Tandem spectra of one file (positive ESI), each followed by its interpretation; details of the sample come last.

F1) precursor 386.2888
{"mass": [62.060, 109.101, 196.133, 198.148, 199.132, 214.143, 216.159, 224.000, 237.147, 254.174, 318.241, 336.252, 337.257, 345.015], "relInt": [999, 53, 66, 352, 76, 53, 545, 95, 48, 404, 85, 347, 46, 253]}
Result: Fragments: 336.252 C20H34NO3+, 318.241 C20H32NO2+, 254.174 C14H24NO3+, 216.159 C11H22NO3+, 198.148 C11H20NO2+, 62.060 C2H8NO+. Ion C21H40NO5+, likely [M+H]+ of C21H39NO5; structure open. Elutes at 293 s.

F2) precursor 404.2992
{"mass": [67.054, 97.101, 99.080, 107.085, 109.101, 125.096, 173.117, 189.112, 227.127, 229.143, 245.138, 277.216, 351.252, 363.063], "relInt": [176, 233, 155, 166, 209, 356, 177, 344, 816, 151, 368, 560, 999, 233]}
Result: Assigned ions: 351.252 C21H35O4+, 277.216 C18H29O2+, 245.138 C12H21O5+. Ion C21H42NO6+, likely [M+NH4]+ of C21H38O6; structure open. Elutes at 315 s.

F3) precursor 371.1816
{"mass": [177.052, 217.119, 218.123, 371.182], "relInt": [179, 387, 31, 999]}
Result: Fragments: 217.119 C12H18NaO2+, 177.052 C8H10NaO3+. Ion C20H28NaO5+, likely [M+Na]+ of C20H28O5; structure open. Elutes at 325 s.

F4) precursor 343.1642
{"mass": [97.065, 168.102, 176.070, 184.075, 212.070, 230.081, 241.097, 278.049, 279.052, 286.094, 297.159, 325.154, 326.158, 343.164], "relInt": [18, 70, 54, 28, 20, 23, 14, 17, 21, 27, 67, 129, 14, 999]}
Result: Assigned ions: 325.154 C19H21N2O3+, 297.159 C18H21N2O2+, 230.081 C13H12NO3+, 184.075 C12H10NO+, 176.070 C10H10NO2+, 168.102 C9H14NO2+. Ion C19H23N2O4+, likely [M+H]+ of C19H22N2O4; structure open. Elutes at 284 s.

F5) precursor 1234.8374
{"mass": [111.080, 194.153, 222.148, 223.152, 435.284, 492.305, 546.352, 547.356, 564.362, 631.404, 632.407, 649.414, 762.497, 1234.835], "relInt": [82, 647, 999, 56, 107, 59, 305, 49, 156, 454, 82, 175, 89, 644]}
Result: Fragments: 435.284 C24H39N2O5+, 222.148 C13H20NO2+, 194.153 C12H20NO+. Ion C62H112N11O14+, likely [M+H]+ of C62H111N11O14; structure open. Elutes at 382 s.
Structure candidates for C62H111N11O14 [M+H]+, most likely first: CCC(=O)CC(O)CC(C)CC(NC(=O)C1CC(C)CN1C(=O)C=CC(C)CC)C(=O)NC(C(=O)NC(C)(C)C(=O)NC(CC(C)C)C(=O)NC(CC(C)C)C(=O)NC(C)(C)C(=O)NC(C)(C)C(=O)NCCC(=O)NC(C)CCCON)C(O)C(C)C (0.12); Leucinostatin K, CCC(=O)CC(O)CC(C)CC(NC(=O)C1CC(C)CN1C(=O)C=CC(C)CC)C(=O)NC(C(=O)NC(C)(C)C(=O)NC(CC(C)C)C(=O)NC(CC(C)C)C(=O)NC(C)(C)C(=O)NC(C)(C)C(=O)NCCC(=O)NC(C)C[N+](C)(C)[O-])C(O)C(C)C (0.06); something else (0.82)

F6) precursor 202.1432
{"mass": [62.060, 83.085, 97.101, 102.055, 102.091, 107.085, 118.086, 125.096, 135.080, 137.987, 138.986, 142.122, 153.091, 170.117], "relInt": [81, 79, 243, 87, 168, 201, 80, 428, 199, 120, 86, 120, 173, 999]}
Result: Ion C10H20NO3+, likely [M+H]+ of C10H19NO3; structure open. Elutes at 218 s.
Structure candidates for C10H19NO3 [M+H]+, most likely first: methyl 9-amino-9-oxononanoate, COC(=O)CCCCCCCC(N)=O (0.42); 10-amino-10-oxodecanoic acid, NC(=O)CCCCCCCCC(=O)O (0.03); 8-amino-3,6-dimethyl-8-oxooctanoic acid, CC(CCC(C)CC(=O)O)CC(N)=O (0.03); something else (0.52)

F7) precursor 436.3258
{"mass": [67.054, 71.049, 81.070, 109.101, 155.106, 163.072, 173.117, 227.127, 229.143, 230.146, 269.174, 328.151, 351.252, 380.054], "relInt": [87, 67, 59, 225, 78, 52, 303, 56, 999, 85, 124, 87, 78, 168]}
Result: Fragments: 229.143 C12H21O4+, 173.117 C9H17O3+, 109.101 C8H13+. Ion C22H46NO7+, likely [M+NH4]+ of C22H42O7; structure open. Class: Fatty Acyls. Elutes at 302 s.

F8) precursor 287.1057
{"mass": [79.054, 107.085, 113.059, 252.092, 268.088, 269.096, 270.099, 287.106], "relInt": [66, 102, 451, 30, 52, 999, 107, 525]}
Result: Peaks explained: 269.096 C20H13O+, 79.054 C6H7+. Composition C20H15O2+; not identified further. Elutes at 285 s.

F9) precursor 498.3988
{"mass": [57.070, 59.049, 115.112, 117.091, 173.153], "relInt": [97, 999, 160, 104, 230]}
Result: Ion C25H56NO8+, likely [M+NH4]+ of C25H52O8; structure open. Elutes at 395 s.
Structure candidates for C25H52O8 [M+NH4]+, most likely first: CCCCOCC(C)OCC(C)OCC(C)OCC(C)OCC(C)OCC(C)OCC(C)O (0.25); CCCCOC(C)COC(C)COC(C)COC(C)COC(C)COC(C)COC(C)CO (0.07); something else (0.68)

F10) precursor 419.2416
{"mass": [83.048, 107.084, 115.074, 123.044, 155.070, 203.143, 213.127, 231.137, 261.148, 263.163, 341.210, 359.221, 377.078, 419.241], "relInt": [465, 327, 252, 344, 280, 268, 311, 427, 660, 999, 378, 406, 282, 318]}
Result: Assigned ions: 263.163 C16H23O3+, 261.148 C16H21O3+. Composition C24H35O6+; not identified further. Elutes at 343 s.

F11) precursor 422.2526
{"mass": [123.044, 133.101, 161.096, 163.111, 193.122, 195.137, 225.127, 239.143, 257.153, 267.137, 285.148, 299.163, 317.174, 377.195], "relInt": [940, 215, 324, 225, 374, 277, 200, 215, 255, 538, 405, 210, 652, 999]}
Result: Peaks explained: 377.195 C21H29O6+, 317.174 C19H25O4+, 123.044 C7H7O2+. Ion C23H36NO6+, likely [M+NH4]+ of C23H32O6; structure open. Elutes at 349 s.

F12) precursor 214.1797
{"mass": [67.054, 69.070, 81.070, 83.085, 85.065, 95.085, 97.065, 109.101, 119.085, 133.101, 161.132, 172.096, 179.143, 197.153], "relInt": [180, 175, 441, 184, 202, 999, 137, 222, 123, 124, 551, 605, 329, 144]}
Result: Assigned ions: 179.143 C12H19O+, 161.132 C12H17+, 95.085 C7H11+, 81.070 C6H9+. Composition C12H24NO2+; not identified further. Elutes at 273 s.

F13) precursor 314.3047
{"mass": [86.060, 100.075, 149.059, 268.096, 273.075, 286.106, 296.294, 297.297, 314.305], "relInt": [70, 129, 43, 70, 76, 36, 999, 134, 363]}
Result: Assigned ions: 296.294 C19H38NO+, 100.075 C5H10NO+, 86.060 C4H8NO+. Ion C19H40NO2+, likely [M+H]+ of C19H39NO2; structure open. Elutes at 384 s.

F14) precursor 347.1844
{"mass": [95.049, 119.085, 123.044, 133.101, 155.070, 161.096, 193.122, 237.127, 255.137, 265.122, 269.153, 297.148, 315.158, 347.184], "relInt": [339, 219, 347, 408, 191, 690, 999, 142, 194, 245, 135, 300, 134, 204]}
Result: Fragment formulas: 193.122 C12H17O2+, 161.096 C11H13O+, 133.101 C10H13+, 123.044 C7H7O2+. Composition C20H27O5+; not identified further. Elutes at 335 s.

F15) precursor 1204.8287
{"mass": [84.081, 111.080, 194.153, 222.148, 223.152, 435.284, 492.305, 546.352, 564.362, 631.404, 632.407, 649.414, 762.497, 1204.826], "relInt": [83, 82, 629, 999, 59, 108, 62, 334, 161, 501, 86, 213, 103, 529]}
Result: Fragment formulas: 222.148 C13H20NO2+, 194.153 C12H20NO+. Tentative: Leucinostatin B (C61H109N11O13, [M+H]+), CCC(=O)CC(O)CC(C)CC(NC(=O)C1CC(C)CN1C(=O)C=CC(C)CC)C(=O)NC(C(=O)NC(C)(C)C(=O)NC(CC(C)C)C(=O)NC(CC(C)C)C(=O)NC(C)(C)C(=O)NC(C)(C)C(=O)NCCC(=O)NC(C)CNC)C(O)C(C)C, or a close isomer. Elutes at 389 s.

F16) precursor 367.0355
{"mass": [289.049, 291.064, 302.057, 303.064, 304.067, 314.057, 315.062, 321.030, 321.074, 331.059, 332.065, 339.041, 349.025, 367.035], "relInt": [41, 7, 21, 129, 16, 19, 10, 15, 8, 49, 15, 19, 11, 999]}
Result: Assigned ions: 339.041 C19H12ClO4+, 331.059 C20H11O5+, 321.030 C19H10ClO3+, 303.064 C19H11O4+. Composition C20H12ClO5+; not identified further. Elutes at 299 s.

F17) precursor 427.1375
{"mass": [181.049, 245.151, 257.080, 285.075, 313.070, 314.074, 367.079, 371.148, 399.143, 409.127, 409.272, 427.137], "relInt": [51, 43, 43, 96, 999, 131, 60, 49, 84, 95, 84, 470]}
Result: Fragments: 409.127 C23H21O7+, 313.070 C17H13O6+, 285.075 C16H13O5+. Ion C23H23O8+, likely [M+H]+ of C23H22O8; structure open. Elutes at 303 s.

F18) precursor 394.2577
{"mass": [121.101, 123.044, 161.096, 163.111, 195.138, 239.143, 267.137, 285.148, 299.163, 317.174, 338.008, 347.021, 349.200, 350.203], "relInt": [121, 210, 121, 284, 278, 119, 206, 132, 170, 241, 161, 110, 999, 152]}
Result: Fragments: 349.200 C20H29O5+, 195.138 C12H19O2+, 163.111 C11H15O+. Composition C22H36NO5+; not identified further. Elutes at 336 s.

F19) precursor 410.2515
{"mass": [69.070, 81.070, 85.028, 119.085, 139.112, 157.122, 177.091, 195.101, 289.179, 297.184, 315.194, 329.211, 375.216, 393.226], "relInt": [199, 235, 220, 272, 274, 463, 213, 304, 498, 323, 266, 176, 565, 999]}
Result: Ion C22H36NO6+, likely [M+NH4]+ of C22H32O6; structure open. Elutes at 355 s.

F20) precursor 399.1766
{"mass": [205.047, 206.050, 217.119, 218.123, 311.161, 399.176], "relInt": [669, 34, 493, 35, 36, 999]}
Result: Ion C21H28NaO6+, likely [M+Na]+ of C21H28O6; structure open. Elutes at 348 s.

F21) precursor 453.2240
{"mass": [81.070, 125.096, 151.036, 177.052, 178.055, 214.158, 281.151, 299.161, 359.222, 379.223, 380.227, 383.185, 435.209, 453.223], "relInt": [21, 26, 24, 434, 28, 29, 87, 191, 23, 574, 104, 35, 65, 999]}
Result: Main product ions: 379.223 C23H32NaO3+, 299.161 C17H24NaO3+, 177.052 C8H10NaO3+. Ion C25H34NaO6+, likely [M+Na]+ of C25H34O6; structure open. Elutes at 340 s.

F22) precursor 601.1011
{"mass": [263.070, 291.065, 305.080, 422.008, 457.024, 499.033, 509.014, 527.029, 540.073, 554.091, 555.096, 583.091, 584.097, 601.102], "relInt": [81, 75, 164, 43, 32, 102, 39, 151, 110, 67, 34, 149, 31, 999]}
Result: Assigned ions: 583.091 C24H14F3N8O7+, 555.096 C23H14F3N8O6+. The ion is best explained as C24H16F3N8O8+. Elutes at 297 s.

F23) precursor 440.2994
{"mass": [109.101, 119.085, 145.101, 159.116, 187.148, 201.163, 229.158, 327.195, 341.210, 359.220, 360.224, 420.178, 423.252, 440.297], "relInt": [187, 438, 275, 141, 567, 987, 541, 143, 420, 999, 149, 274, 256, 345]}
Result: Fragments: 359.220 C22H31O4+, 201.163 C15H21+. Ion C24H42NO6+, likely [M+NH4]+ of C24H38O6; structure open. Elutes at 268 s.

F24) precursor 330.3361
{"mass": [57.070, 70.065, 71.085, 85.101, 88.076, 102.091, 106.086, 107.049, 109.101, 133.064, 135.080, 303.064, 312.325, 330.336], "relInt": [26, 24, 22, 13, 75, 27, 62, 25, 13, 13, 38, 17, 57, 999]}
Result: Assigned ions: 312.325 C20H42NO+, 109.101 C8H13+, 71.085 C5H11+, 57.070 C4H9+. Composition C20H44NO2+; not identified further. Elutes at 395 s.

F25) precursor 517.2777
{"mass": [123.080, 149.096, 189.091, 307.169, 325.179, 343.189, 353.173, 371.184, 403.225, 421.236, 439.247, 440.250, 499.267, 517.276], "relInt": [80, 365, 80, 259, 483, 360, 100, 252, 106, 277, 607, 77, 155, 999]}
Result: Peaks explained: 439.247 C27H35O5+, 325.179 C21H25O3+. Composition C29H41O8+; not identified further. Elutes at 252 s.

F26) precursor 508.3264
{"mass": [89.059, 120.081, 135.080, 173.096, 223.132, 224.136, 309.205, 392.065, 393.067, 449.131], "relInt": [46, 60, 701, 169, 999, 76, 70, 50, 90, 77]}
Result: Main product ions: 309.205 C18H29O4+, 223.132 C13H19O3+, 173.096 C12H13O+, 135.080 C9H11O+. Ion C28H46NO7+, likely [M+NH4]+ of C28H42O7; structure open. Elutes at 376 s.
Structure candidates for C28H42O7 [M+NH4]+, most likely first: CCCCOCCOCC(O)COc1ccc(C(C)(C)c2ccc(OCC(O)COC)cc2)cc1 (0.49); something else (0.51)

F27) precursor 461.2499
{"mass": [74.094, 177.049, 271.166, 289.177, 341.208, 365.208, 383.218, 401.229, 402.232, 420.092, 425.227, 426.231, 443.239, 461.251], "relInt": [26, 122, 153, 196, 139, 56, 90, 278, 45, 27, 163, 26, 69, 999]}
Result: Main product ions: 401.229 C22H34NaO5+, 289.177 C16H26NaO3+, 271.166 C16H24NaO2+. Ion C24H38NaO7+, likely [M+Na]+ of C24H38O7; structure open. Class: Prenol lipids. Elutes at 315 s.

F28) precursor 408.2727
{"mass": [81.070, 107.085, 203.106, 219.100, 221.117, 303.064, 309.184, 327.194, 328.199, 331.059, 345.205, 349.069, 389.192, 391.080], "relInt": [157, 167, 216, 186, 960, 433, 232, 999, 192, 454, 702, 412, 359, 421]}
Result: Peaks explained: 345.205 C21H29O4+, 327.194 C21H27O3+, 221.117 C13H17O3+. Ion C23H38NO5+, likely [M+NH4]+ of C23H34O5; structure open. Elutes at 257 s.

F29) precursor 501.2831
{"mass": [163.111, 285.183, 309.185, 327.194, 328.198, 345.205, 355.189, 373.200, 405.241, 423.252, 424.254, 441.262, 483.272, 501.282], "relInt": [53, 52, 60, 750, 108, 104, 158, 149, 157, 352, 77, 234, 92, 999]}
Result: Fragment formulas: 441.262 C27H37O5+, 423.252 C27H35O4+, 355.189 C22H27O4+, 327.194 C21H27O3+. Composition C29H41O7+; not identified further. Elutes at 269 s.

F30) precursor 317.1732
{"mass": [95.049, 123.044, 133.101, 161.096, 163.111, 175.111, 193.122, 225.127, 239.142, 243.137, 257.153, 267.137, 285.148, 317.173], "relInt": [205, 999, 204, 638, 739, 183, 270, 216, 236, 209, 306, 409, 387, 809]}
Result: Assigned ions: 163.111 C11H15O+, 161.096 C11H13O+, 123.044 C7H7O2+. Composition C19H25O4+; not identified further. Elutes at 333 s.

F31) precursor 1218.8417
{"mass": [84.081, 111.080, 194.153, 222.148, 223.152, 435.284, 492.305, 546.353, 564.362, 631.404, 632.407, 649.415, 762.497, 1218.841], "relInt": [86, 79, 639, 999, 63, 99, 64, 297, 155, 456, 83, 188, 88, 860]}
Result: Peaks explained: 435.284 C24H39N2O5+, 222.148 C13H20NO2+, 194.153 C12H20NO+. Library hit: Leucinostatin A; C62H111N11O13; [M+H]+; CCC(=O)CC(O)CC(C)CC(NC(=O)C1CC(C)CN1C(=O)C=CC(C)CC)C(=O)NC(C(=O)NC(C)(C)C(=O)NC(CC(C)C)C(=O)NC(CC(C)C)C(=O)NC(C)(C)C(=O)NC(C)(C)C(=O)NCCC(=O)NC(C)CN(C)C)C(O)C(C)C. Regioisomers cannot be ruled out by MS2. Elutes at 395 s.

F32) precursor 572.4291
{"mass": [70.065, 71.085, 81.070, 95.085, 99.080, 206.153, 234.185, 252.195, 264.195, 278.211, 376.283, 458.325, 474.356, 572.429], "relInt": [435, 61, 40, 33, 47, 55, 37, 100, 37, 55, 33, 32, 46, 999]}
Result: Fragments: 252.195 C15H26NO2+, 70.065 C4H8N+. Tentative composition C35H58NO5+. Elutes at 369 s.

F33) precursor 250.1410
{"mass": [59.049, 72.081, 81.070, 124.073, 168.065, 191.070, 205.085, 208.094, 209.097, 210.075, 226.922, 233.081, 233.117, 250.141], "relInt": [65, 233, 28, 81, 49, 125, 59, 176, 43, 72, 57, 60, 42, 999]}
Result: Composition C12H21NNaO3+; not identified further. Another ion of the same compound would help confirm this. Elutes at 214 s.

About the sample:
MS platform: Q Exactive
Material: altertoxin II
Method: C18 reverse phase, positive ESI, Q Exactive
Run type: standard
Extract: ethyl acetate
Study: Chemical and Genetic Fungal Diversity
Keywords: LCMS, ALTERNARIA
